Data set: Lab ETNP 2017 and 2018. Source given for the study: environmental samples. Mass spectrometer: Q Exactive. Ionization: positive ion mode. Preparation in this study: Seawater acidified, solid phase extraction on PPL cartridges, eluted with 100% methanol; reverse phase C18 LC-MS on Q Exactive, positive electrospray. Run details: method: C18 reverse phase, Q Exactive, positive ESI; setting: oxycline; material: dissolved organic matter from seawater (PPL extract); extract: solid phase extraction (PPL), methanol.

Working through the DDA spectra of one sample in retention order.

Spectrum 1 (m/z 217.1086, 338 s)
major (above 50% of base peak): 172.0871 [C10H10N3+ (loss of CH3NO)], 217.1087 [precursor]
moderate (10-50%): 190.0976 [C10H12N3O+ (loss of HCN)]
minor (below 10%): 145.0761, 174.1023, 200.0820
Assignment: C11H13N4O+; most likely C11H12N4O as [M+H]+. No structure assigned. (p = 0.95)

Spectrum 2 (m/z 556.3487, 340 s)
major (above 50% of base peak): 556.3508 [precursor]
moderate (10-50%): 95.0856 [C7H11+], 107.0857 [C8H11+], 119.0855 [C9H11+], 121.1012 [C9H13+], 161.1324 [C12H17+], 212.1286 [C11H18NO3+], 230.1392 [C11H20NO4+], 502.3136 [C26H46O9+•], 538.3392 [C29H48NO8+ (loss of H2O)]
Assignment: Ion formula C29H50NO9+; adduct and structure open. (p = 0.97)

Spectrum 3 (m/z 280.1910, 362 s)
major (above 50% of base peak): 114.0915 [C6H12NO+]
moderate (10-50%): 206.1178 [C12H16NO2+ (loss of C4H10O)], 262.1803 [C16H24NO2+ (loss of H2O)], 280.1903 [precursor]
minor (below 10%): 123.0442 [C7H7O2+], 125.0600, 184.1339, 219.0569, 220.0605, 221.1167 [C13H17O3+ (loss of C3H9N)]
Assignment: Ion formula C16H26NO3+; adduct and structure open. (p = 0.97)

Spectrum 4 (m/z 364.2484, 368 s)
major (above 50% of base peak): 171.1168 [C13H15+], 190.1226 [C12H16NO+]
moderate (10-50%): 100.0757 [C5H10NO+], 105.0699 [C8H9+], 189.1276 [C13H17O+], 208.1335 [C12H18NO2+], 211.1490, 364.2485 [precursor]
minor (below 10%): 109.0650 [C7H9O+], 123.0805 [C8H11O+]
Assignment: Ion formula C21H34NO4+; adduct and structure open. (p = 1.00)

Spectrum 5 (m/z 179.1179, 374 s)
major (above 50% of base peak): 152.1071 [C9H14NO+ (loss of HCN)], 179.1178 [precursor]
moderate (10-50%): 134.0964 [C9H12N+ (loss of CH3NO)]
minor (below 10%): 93.0699 [C7H9+ (loss of C3H6N2O)], 107.0855 [C8H11+ (loss of C2H4N2O)], 117.0699 [C9H9+ (loss of CH6N2O)], 119.0727, 128.9507, 132.0808 [C9H10N+ (loss of CH5NO)], 146.9614
Assignment: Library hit: Bupicomide; C10H14N2O; [M+H]+; CCCCc1ccc(C(N)=O)nc1.

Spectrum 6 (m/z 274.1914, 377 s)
major (above 50% of base peak): 274.1915 [precursor]
moderate (10-50%): 107.0854 [C8H11+], 126.0662 [C5H8N3O+], 149.1325 [C11H17+]
minor (below 10%): 86.0350, 93.0700 [C7H9+], 95.0855 [C7H11+], 121.1013 [C9H13+], 187.1485 [C14H19+ (loss of C2H5N3O)], 259.1069
Assignment: C16H24N3O+; most likely C16H23N3O as [M+H]+. No structure assigned. (p = 0.83)

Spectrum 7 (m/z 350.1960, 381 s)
major (above 50% of base peak): 297.1486 [C19H21O3+ (loss of 2 H2O + NH3)], 315.1591 [C19H23O4+ (loss of H2O + NH3)]
moderate (10-50%): 121.0648 [C8H9O+], 255.1386 [C17H19O2+ (loss of C2H9NO3)], 269.1534 [C18H21O2+ (loss of CH7NO3)], 273.1485 [C17H21O3+ (loss of C2H7NO2)], 287.1646 [C18H23O3+ (loss of CH5NO2)], 333.1701 [C19H25O5+ (loss of NH3)], 350.1996 [precursor]
minor (below 10%): 251.1433 [C18H19O+ (loss of CH9NO4)]
Assignment: Ion formula C19H28NO5+; adduct and structure open. (p = 1.00)

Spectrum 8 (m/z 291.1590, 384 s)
major (above 50% of base peak): 273.1489 [C17H21O3+ (loss of H2O)], 291.1593 [precursor]
moderate (10-50%): 145.1013 [C11H13+], 171.1170 [C13H15+], 185.1322 [C14H17+], 227.1434 [C16H19O+ (loss of CH2O2 + H2O)], 231.1378 [C15H19O2+ (loss of C2H4O2)], 245.1536 [C16H21O2+ (loss of CH2O2)], 255.1381 [C17H19O2+ (loss of 2 H2O)], 273.1847
Assignment: Ion formula C17H23O4+; adduct and structure open. (p = 1.00)
